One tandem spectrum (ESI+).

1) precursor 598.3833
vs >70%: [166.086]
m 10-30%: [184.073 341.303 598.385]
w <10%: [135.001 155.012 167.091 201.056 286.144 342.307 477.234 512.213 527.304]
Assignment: Not annotated. Observed at 7.6 min.

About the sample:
Source given for the study: food metagenome
Mass spectrometer: maXis
Study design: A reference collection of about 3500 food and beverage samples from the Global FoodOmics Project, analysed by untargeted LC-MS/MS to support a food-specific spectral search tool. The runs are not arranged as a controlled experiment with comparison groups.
Material: food and beverage
Method: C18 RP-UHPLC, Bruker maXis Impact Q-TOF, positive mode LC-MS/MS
Extract: ethanol
Title: Global Foodomics dataset 3500
Keywords: food
